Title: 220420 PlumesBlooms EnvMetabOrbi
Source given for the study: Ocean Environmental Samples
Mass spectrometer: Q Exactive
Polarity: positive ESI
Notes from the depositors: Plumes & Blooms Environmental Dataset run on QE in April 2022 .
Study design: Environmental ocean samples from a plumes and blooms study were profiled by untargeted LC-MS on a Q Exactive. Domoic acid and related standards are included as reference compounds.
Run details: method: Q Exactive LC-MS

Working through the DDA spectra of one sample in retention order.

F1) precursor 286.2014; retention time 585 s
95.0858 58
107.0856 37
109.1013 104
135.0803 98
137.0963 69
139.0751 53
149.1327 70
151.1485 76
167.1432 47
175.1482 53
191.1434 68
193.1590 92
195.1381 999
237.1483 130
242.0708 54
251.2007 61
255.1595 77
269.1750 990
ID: Fragment formulas: 269.1750 C15H25O4+, 237.1483 C14H21O3+, 195.1381 C12H19O2+, 193.1590 C13H21O+, 135.0803 C9H11O+, 109.1013 C8H13+. Ion formula C15H28NO4+; adduct and structure open. Estimated probability 1.00.

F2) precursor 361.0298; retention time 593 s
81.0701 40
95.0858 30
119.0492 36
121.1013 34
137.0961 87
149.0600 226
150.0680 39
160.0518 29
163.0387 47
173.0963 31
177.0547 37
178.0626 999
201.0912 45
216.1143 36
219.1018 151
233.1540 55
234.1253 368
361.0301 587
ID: Not annotated.

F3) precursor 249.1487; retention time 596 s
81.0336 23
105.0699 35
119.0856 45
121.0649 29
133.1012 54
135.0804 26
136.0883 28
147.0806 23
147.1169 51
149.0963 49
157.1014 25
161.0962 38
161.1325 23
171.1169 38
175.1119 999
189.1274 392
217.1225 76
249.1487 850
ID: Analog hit: Methyl jasmonate | CCC=CCC1C(=O)CCC1CC(=O)OC | [M+H-H2O]+ | delta +42.0106 | +C2H2O. That gives C15H21O3+. Probably an acetyl group added; the site is not known. Treat the relationship as a lead only.

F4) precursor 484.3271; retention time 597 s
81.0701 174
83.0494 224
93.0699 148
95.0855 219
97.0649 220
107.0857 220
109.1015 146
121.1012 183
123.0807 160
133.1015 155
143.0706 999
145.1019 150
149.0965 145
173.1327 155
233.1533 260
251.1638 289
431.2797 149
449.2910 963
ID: Ion formula C26H46NO7+; adduct and structure open. Estimated probability 1.00.

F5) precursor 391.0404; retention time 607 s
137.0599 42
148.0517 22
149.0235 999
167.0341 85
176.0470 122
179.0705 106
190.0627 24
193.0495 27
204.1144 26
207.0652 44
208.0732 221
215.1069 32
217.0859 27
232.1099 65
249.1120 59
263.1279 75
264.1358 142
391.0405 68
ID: No confident match or formula.

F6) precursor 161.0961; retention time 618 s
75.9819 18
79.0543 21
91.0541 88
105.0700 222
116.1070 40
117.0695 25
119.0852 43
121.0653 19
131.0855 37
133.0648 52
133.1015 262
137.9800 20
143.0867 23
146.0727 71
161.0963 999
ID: Ion formula C11H13O+; adduct and structure open. Estimated probability 1.00.

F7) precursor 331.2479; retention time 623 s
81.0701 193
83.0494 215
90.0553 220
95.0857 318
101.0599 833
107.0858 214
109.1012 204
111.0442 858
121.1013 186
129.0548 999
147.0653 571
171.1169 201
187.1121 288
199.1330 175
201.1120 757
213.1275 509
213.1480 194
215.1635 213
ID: Main product ions: 129.0548 C6H9O3+, 111.0442 C6H7O2+, 101.0599 C5H9O2+. Likely formula C18H34O5 ([M+H]+, ion C18H35O5+). Estimated probability 0.95.

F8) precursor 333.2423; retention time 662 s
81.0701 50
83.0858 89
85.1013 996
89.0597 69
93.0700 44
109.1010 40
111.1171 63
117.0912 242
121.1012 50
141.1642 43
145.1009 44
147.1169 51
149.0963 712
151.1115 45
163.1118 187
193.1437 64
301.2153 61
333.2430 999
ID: Peaks explained: 149.0963 C10H13O+, 85.1013 C6H13+. Ion formula C21H33O3+; adduct and structure open. Estimated probability 1.00.

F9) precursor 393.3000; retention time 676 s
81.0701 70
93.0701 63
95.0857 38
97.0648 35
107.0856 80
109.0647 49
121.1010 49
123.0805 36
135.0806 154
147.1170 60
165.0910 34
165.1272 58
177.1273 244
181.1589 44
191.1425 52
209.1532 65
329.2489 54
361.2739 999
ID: Ion formula C24H41O4+; adduct and structure open. Estimated probability 0.99.
